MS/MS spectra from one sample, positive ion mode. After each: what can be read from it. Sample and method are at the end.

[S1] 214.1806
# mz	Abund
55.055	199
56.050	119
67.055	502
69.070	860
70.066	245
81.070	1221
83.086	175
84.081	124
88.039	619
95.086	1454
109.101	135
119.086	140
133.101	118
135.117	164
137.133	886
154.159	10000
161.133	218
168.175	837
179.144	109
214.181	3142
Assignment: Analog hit: FA 12:1;O | [M+H]+ | delta -0.9840 | +HN -O. Likely C12H23NO2, observed as [M+H]+. Suggests O replaced by NH (such as acid to amide). The scaffold is a hypothesis. Retention 233 s.
Annotated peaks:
214.181 precursor
179.144 C12H19O+ (loss of H2O + NH3)
161.133 C12H17+ (loss of 2 H2O + NH3)
154.159 C10H20N+ (loss of C2H4O2)
137.133 C10H17+ (loss of C2H7NO2)
135.117 C10H15+ (loss of C2H9NO2)
133.101 C10H13+ (loss of C2H11NO2)
119.086 C9H11+ (loss of C3H13NO2)
109.101 C8H13+
95.086 C7H11+
84.081 C5H10N+
83.086 C6H11+
81.070 C6H9+
70.066 C4H8N+
69.070 C5H9+
67.055 C5H7+
55.055 C4H7+

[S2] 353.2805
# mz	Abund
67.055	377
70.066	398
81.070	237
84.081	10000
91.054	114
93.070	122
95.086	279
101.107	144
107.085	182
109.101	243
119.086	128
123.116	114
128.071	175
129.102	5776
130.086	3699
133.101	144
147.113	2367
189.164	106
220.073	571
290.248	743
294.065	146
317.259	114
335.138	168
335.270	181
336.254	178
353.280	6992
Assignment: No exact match. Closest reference: FA 12:1 amide of lysine ([M+H]+ 327.2642), shifted by +26.0157 (+C2H2). Likely C20H36N2O3, observed as [M+H]+. Most simply C2H2 more (two carbons and a double bond), position undetermined. Retention 234 s.
Annotated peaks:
353.280 precursor
336.254 C20H34NO3+ (loss of NH3)
335.270 C20H35N2O2+ (loss of H2O)
317.259 C20H33N2O+ (loss of 2 H2O)
290.248 C19H32NO+ (loss of CH5NO2)
189.164 C14H21+
147.113 C6H15N2O2+
133.101 C10H13+
130.086 C6H12NO2+
129.102 C6H13N2O+
123.116 C9H15+
119.086 C9H11+
109.101 C8H13+
107.085 C8H11+
101.107 C5H13N2+
95.086 C7H11+
93.070 C7H9+
84.081 C5H10N+
81.070 C6H9+
67.055 C5H7+

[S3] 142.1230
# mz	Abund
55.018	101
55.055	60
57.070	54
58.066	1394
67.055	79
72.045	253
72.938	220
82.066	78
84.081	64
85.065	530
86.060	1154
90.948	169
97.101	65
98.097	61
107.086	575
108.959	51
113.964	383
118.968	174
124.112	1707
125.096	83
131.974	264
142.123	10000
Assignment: The ion is C8H16NO+. Estimated probability 1.00. Retention 235 s.
Annotated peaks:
142.123 precursor
125.096 C8H13O+ (loss of NH3)
124.112 C8H14N+ (loss of H2O)
107.086 C8H11+ (loss of H2O + NH3)
86.060 C4H8NO+ (loss of C4H8)
85.065 C5H9O+ (loss of C3H7N)
82.066 C5H8N+ (loss of C3H8O)
72.045 C3H6NO+ (loss of C5H10)
67.055 C5H7+ (loss of C3H9NO)
58.066 C3H8N+ (loss of C5H8O)
55.018 C3H3O+ (loss of C5H13N)

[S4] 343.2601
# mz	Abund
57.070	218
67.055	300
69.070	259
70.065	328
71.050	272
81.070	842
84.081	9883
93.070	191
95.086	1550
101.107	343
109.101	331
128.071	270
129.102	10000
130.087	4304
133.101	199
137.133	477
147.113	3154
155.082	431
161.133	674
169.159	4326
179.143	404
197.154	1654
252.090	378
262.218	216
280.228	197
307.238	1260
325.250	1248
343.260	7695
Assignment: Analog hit: 3-hydroxydecanoyl lysine | CCCCCCCC(O)CC(=O)NC(CCCCN)C(=O)O | [M+H]+ | delta +26.0157 | +C2H2. So [M+H]+ of C18H34N2O4. Probably C2H2 more (two carbons and a double bond); the site is not known. The formula is firmer than the structure. Retention 236 s.
Annotated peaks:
343.260 precursor
325.250 C18H33N2O3+ (loss of H2O)
307.238 C18H31N2O2+ (loss of 2 H2O)
280.228 C17H30NO2+ (loss of CH5NO2)
262.218 C17H28NO+ (loss of CH7NO3)
179.143 C12H19O+
161.133 C12H17+
155.082 C7H11N2O2+
147.113 C6H15N2O2+
137.133 C10H17+
133.101 C10H13+
130.087 C6H12NO2+
129.102 C6H13N2O+
128.071 C6H10NO2+
109.101 C8H13+
101.107 C5H13N2+
95.086 C7H11+
93.070 C7H9+
84.081 C5H10N+
81.070 C6H9+
69.070 C5H9+
67.055 C5H7+

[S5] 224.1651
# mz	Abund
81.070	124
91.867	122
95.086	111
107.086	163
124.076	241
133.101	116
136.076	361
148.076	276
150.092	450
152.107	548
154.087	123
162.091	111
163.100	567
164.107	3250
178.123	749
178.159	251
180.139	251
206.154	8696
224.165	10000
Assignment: C13H22NO2+; most likely C13H21NO2 as [M+H]+. No structure assigned. Estimated probability 0.86. Retention 238 s.
Annotated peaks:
224.165 precursor
206.154 C13H20NO+ (loss of H2O)
178.123 C11H16NO+ (loss of C2H6O)
164.107 C10H14NO+ (loss of C3H8O)
152.107 C9H14NO+ (loss of C4H8O)
150.092 C9H12NO+ (loss of C4H10O)
136.076 C8H10NO+ (loss of C5H12O)

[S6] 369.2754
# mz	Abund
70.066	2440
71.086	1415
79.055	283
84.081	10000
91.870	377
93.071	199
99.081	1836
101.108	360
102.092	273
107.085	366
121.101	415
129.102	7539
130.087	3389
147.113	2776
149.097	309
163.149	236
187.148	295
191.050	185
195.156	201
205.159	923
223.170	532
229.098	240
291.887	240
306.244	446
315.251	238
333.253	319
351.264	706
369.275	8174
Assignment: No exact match. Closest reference: FA 10:1 amide of lysine ([M+H]+ 299.2329), shifted by +70.0419 (+C4H6O). So [M+H]+ of C20H36N2O4. The formula is firmer than the structure. Retention 244 s.
Annotated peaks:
369.275 precursor
351.264 C20H35N2O3+ (loss of H2O)
306.244 C19H32NO2+ (loss of CH5NO2)
205.159 C14H21O+
149.097 C10H13O+
147.113 C6H15N2O2+
130.087 C6H12NO2+
129.102 C6H13N2O+
107.085 C8H11+
102.092 C5H12NO+
101.108 C5H13N2+
93.071 C7H9+
84.081 C5H10N+
79.055 C6H7+

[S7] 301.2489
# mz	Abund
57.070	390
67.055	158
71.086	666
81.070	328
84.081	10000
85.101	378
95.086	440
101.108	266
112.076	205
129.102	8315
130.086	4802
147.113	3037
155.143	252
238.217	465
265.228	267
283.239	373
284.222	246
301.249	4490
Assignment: [M+H]+, C16H32N2O3, CCCCCCCCCC(=O)NC(CCCCN)C(=O)O, Lys-C10:0 [level 2] Ambiguous: C10:0 N-Acyl Lysine (CCCCCCCCCC(=O)NCCCCC(N)C(=O)O) fits too. Retention 245 s.
Annotated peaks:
301.249 precursor
284.222 C16H30NO3+ (loss of NH3)
283.239 C16H31N2O2+ (loss of H2O)
265.228 C16H29N2O+ (loss of 2 H2O)
238.217 C15H28NO+ (loss of CH5NO2)
155.143 C10H19O+
147.113 C6H15N2O2+
130.086 C6H12NO2+
129.102 C6H13N2O+
112.076 C6H10NO+
101.108 C5H13N2+
95.086 C7H11+
85.101 C6H13+
84.081 C5H10N+
81.070 C6H9+
71.086 C5H11+
67.055 C5H7+
57.070 C4H9+

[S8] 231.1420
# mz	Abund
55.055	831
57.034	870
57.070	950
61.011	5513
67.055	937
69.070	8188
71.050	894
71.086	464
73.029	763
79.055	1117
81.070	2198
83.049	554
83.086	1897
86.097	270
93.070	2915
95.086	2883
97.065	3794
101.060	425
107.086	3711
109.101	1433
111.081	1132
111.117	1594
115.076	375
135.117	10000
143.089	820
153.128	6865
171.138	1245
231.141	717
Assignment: The ion is C12H23O2S+. Estimated probability 0.99. Retention 246 s.
Annotated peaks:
231.141 precursor
171.138 C10H19O2+ (loss of C2H4S)
153.128 C10H17O+ (loss of C2H6OS)
143.089 C8H15S+ (loss of C4H8O2)
135.117 C10H15+ (loss of C2H8O2S)
111.117 C8H15+
111.081 C7H11O+
109.101 C8H13+
107.086 C8H11+
101.060 C5H9O2+
97.065 C6H9O+
95.086 C7H11+
93.070 C7H9+
83.086 C6H11+
83.049 C5H7O+
81.070 C6H9+
79.055 C6H7+
73.029 C3H5O2+
71.086 C5H11+
71.050 C4H7O+
69.070 C5H9+
67.055 C5H7+
61.011 C2H5S+
57.070 C4H9+
57.034 C3H5O+
55.055 C4H7+

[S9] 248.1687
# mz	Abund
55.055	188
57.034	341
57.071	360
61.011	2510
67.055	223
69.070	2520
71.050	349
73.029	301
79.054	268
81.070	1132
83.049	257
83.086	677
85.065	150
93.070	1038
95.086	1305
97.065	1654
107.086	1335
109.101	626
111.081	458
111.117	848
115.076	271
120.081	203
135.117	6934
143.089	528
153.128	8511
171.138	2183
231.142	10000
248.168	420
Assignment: The ion is C12H26NO2S+. Estimated probability 0.98. Retention 249 s.
Annotated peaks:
248.168 precursor
231.142 C12H23O2S+ (loss of NH3)
171.138 C10H19O2+ (loss of C2H7NS)
153.128 C10H17O+ (loss of C2H9NOS)
143.089 C8H15S+
135.117 C10H15+
111.117 C8H15+
111.081 C7H11O+
109.101 C8H13+
107.086 C8H11+
97.065 C6H9O+
95.086 C7H11+
93.070 C7H9+
83.086 C6H11+
81.070 C6H9+
69.070 C5H9+
61.011 C2H5S+

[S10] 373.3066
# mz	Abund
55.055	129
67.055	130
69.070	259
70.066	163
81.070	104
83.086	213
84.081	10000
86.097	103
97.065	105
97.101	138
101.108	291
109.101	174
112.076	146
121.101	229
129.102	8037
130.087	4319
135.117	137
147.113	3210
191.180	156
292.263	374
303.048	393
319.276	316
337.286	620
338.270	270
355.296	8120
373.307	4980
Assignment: C20H41N2O4+; most likely C20H40N2O4 as [M+H]+. No structure assigned. Class: Carboxylic acids and derivatives. Estimated probability 0.99. Retention 250 s.
Annotated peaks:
373.307 precursor
355.296 C20H39N2O3+ (loss of H2O)
337.286 C20H37N2O2+ (loss of 2 H2O)
147.113 C6H15N2O2+
130.087 C6H12NO2+
129.102 C6H13N2O+
84.081 C5H10N+
Ranked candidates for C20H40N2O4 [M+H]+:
12% 3-hydroxytetradecanoyl lysine, CCCCCCCCCCCC(O)CC(=O)NC(CCCCN)C(=O)O (in silico)
88% not listed

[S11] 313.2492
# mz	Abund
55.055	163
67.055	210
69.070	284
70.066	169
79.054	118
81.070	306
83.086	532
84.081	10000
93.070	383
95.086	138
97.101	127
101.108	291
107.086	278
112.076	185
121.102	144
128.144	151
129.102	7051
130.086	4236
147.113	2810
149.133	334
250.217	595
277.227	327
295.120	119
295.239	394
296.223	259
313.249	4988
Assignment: The ion is C17H33N2O3+. Estimated probability 0.99. Retention 250 s.
Annotated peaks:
313.249 precursor
250.217 C16H28NO+ (loss of CH5NO2)
147.113 C6H15N2O2+
130.086 C6H12NO2+
129.102 C6H13N2O+
84.081 C5H10N+
83.086 C6H11+

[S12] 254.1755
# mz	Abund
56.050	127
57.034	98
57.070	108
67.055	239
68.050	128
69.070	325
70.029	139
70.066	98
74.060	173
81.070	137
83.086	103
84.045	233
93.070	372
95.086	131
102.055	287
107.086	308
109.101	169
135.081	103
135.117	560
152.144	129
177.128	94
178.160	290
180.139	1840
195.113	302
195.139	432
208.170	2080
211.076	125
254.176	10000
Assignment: The ion is C14H24NO3+. Class: Carboxylic acids and derivatives. Estimated probability 0.97. Retention 251 s.
Annotated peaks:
254.176 precursor
208.170 C13H22NO+ (loss of CH2O2)
195.139 C12H19O2+ (loss of C2H5NO)
180.139 C11H18NO+ (loss of C3H6O2)
178.160 C12H20N+ (loss of C2H4O3)
177.128 C12H17O+ (loss of C2H7NO2)
152.144 C10H18N+
135.117 C10H15+
135.081 C9H11O+
109.101 C8H13+
107.086 C8H11+
102.055 C4H8NO2+
95.086 C7H11+
93.070 C7H9+
84.045 C4H6NO+
83.086 C6H11+
81.070 C6H9+
74.060 C3H8NO+
70.066 C4H8N+
70.029 C3H4NO+
69.070 C5H9+
68.050 C4H6N+
67.055 C5H7+
57.070 C4H9+
57.034 C3H5O+
56.050 C3H6N+
Ranked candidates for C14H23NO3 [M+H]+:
7% CC(C)C1CC(C2CC(C(C)C)C(=O)O2)NC1=O
93% not listed

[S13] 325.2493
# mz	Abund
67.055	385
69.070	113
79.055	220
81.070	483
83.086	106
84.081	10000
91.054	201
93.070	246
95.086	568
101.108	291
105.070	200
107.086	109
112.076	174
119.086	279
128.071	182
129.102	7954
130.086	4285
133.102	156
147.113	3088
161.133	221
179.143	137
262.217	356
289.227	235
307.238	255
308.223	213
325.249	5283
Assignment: C18H33N2O3+; most likely C18H32N2O3 as [M+H]+. No structure assigned. Class: Carboxylic acids and derivatives. Estimated probability 0.91. Retention 253 s.
Annotated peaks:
325.249 precursor
147.113 C6H15N2O2+
130.086 C6H12NO2+
129.102 C6H13N2O+
95.086 C7H11+
84.081 C5H10N+
81.070 C6H9+

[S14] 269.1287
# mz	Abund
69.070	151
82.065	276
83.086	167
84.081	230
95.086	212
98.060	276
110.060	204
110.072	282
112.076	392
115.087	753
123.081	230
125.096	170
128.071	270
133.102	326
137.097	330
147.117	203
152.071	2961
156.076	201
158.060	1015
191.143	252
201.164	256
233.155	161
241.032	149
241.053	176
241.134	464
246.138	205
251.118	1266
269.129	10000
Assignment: The ion is C16H17N2O2+. Estimated probability 0.99. Retention 254 s.
Annotated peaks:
269.129 precursor
251.118 C16H15N2O+ (loss of H2O)
241.134 C15H17N2O+ (loss of CO)
158.060 C10H8NO+
152.071 C8H10NO2+
137.097 C9H13O+
133.102 C10H13+
128.071 C6H10NO2+
125.096 C8H13O+
123.081 C8H11O+
115.087 C5H11N2O+
112.076 C6H10NO+
110.060 C6H8NO+
98.060 C5H8NO+
95.086 C7H11+
84.081 C5H10N+
83.086 C6H11+
82.065 C5H8N+
69.070 C5H9+

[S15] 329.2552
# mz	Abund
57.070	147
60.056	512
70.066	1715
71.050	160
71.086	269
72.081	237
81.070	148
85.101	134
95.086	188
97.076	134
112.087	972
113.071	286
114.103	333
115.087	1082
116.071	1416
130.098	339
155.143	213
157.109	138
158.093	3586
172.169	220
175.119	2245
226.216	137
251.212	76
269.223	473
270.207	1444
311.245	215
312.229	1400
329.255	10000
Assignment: Neutral formula C16H32N4O3 ([M+H]+); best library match C10:0 N-Acyl Arginine, SMILES C(CCCCCCCC)C(=O)NC(CCCN=C(N)N)C(=O)O. Retention 254 s.
Annotated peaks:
329.255 precursor
312.229 C16H30N3O3+ (loss of NH3)
311.245 C16H31N4O2+ (loss of H2O)
270.207 C15H28NO3+ from *CCCC(NC(=O)CCCCCCCCC)C(=O)O
269.223 C15H29N2O2+ (loss of CH4N2O)
251.212 C15H27N2O+ (loss of CH6N2O2)
226.216 C14H28NO+
175.119 C6H15N4O2+ from *NC(CCCN=C(N)N)C(=O)O
172.169 C10H22NO+ from *NC(=O)CCCCCCCCC
158.093 C6H12N3O2+ from *C(CCCN=C(N)N)C(=O)O
157.109 C6H13N4O+
155.143 C10H19O+ from *C(=O)CCCCCCCCC
130.098 C5H12N3O+
116.071 C5H10NO2+
115.087 C5H11N2O+
114.103 C5H12N3+
113.071 C5H9N2O+
112.087 C5H10N3+
97.076 C5H9N2+
95.086 C7H11+
85.101 C6H13+ from *CCCCCC
81.070 C6H9+
72.081 C4H10N+
71.086 C5H11+ from *CCCCC
71.050 C4H7O+
70.066 C4H8N+
57.070 C4H9+ from *CCCC

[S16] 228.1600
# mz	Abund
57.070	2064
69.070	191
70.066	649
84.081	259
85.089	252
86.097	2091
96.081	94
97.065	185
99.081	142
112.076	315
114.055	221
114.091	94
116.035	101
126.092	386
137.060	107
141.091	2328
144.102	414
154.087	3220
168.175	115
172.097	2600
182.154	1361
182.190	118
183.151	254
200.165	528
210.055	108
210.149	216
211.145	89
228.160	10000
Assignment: The ion is C12H22NO3+. Estimated probability 0.99. Retention 257 s.
Annotated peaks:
228.160 precursor
210.149 C12H20NO2+ (loss of H2O)
200.165 C11H22NO2+ (loss of CO)
182.154 C11H20NO+ (loss of CH2O2)
172.097 C8H14NO3+ (loss of C4H8)
154.087 C8H12NO2+ (loss of C4H10O)
144.102 C7H14NO2+ (loss of C5H8O)
141.091 C8H13O2+ (loss of C4H9NO)
126.092 C7H12NO+
114.055 C5H8NO2+
112.076 C6H10NO+
99.081 C6H11O+
97.065 C6H9O+
86.097 C5H12N+
84.081 C5H10N+
70.066 C4H8N+
69.070 C5H9+
57.070 C4H9+

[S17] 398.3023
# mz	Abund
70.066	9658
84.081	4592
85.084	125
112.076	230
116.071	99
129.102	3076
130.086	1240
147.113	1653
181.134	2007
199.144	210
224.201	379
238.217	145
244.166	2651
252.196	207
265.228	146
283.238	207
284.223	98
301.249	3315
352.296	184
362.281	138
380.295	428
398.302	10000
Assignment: C21H40N3O4+; most likely C21H39N3O4 as [M+H]+. No structure assigned. Class: Carboxylic acids and derivatives. Estimated probability 0.99. Retention 259 s.
Annotated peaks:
398.302 precursor
301.249 C16H33N2O3+ (loss of C5H7NO)
244.166 C11H22N3O3+
181.134 C10H17N2O+
147.113 C6H15N2O2+
130.086 C6H12NO2+
129.102 C6H13N2O+
84.081 C5H10N+
70.066 C4H8N+

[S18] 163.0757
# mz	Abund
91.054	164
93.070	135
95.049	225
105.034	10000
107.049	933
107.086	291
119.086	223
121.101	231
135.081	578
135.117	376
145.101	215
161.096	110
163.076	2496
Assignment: The ion is C10H11O2+. Estimated probability 1.00. Retention 260 s.
Annotated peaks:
163.076 precursor
135.081 C9H11O+ (loss of CO)
107.049 C7H7O+ (loss of C3H4O)
105.034 C7H5O+ (loss of C3H6O)
Ranked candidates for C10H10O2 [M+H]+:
36% Allyl benzoate, C=CCOC(=O)c1ccccc1
10% Benzoylacetone, CC(=O)CC(=O)c1ccccc1
6% cyclopropyl benzoate, O=C(OC1CC1)c1ccccc1
48% not listed

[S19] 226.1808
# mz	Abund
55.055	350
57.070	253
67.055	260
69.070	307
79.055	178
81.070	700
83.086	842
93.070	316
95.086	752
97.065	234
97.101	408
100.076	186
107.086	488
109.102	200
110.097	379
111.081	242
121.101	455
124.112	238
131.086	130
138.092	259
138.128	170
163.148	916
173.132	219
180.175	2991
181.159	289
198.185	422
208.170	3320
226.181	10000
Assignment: The ion is C13H24NO2+. Estimated probability 0.99. Retention 261 s.
Annotated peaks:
226.181 precursor
208.170 C13H22NO+ (loss of H2O)
198.185 C12H24NO+ (loss of CO)
181.159 C12H21O+ (loss of CH3NO)
180.175 C12H22N+ (loss of CH2O2)
173.132 C13H17+ (loss of 2 H2O + NH3)
163.148 C12H19+ (loss of CH5NO2)
138.128 C9H16N+ (loss of C4H8O2)
138.092 C8H12NO+ (loss of C5H12O)
124.112 C8H14N+
121.101 C9H13+
111.081 C7H11O+
110.097 C7H12N+
109.102 C8H13+
107.086 C8H11+
100.076 C5H10NO+
97.101 C7H13+
97.065 C6H9O+
95.086 C7H11+
93.070 C7H9+
83.086 C6H11+
81.070 C6H9+
79.055 C6H7+
69.070 C5H9+
67.055 C5H7+
57.070 C4H9+
55.055 C4H7+

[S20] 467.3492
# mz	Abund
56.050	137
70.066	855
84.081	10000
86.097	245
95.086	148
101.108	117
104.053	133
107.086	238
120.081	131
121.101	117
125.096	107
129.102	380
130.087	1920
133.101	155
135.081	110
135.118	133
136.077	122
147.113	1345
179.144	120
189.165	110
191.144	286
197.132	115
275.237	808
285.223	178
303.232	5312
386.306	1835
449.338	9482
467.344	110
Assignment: Best ion formula, uncertain: C26H47N2O5+. Estimated probability 0.86. Retention 261 s.
Annotated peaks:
467.344 precursor
449.338 C26H45N2O4+ (loss of H2O)
386.306 C25H40NO2+ (loss of CH7NO3)
303.232 C20H31O2+
275.237 C19H31O+
147.113 C6H15N2O2+
130.087 C6H12NO2+
84.081 C5H10N+
70.066 C4H8N+

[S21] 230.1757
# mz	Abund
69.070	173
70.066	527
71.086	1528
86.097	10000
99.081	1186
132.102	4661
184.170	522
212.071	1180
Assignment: C12H24NO3+; most likely C12H23NO3 as [M+H]+. No structure assigned. Class: Carboxylic acids and derivatives. Estimated probability 0.98. Retention 262 s.
Annotated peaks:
184.170 C11H22NO+ (loss of CH2O2)
132.102 C6H14NO2+ (loss of C6H10O)
99.081 C6H11O+
86.097 C5H12N+
71.086 C5H11+
70.066 C4H8N+

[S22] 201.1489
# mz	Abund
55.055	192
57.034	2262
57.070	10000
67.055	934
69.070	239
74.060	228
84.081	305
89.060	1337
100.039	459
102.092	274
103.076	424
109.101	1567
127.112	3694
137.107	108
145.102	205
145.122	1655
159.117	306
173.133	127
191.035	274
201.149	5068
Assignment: The ion is C11H21O3+. Estimated probability 1.00. Retention 262 s.
Annotated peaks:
201.149 precursor
145.122 C8H17O2+ (loss of C3H4O)
127.112 C8H15O+ (loss of C3H6O2)
109.101 C8H13+ (loss of C3H8O3)
103.076 C5H11O2+ (loss of C6H10O)
67.055 C5H7+
57.070 C4H9+
57.034 C3H5O+

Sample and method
Organism listed for the study: Bacteria
Mass spectrometer: Q Exactive
Preparation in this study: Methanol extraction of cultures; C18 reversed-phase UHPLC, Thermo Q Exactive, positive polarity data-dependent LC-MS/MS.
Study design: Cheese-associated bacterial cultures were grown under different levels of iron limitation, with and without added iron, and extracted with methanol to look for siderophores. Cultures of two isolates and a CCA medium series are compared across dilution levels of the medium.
Strain: JB182
Project: Cheese culture extracts 20190516
Keywords: cheese, bacteria, siderophore
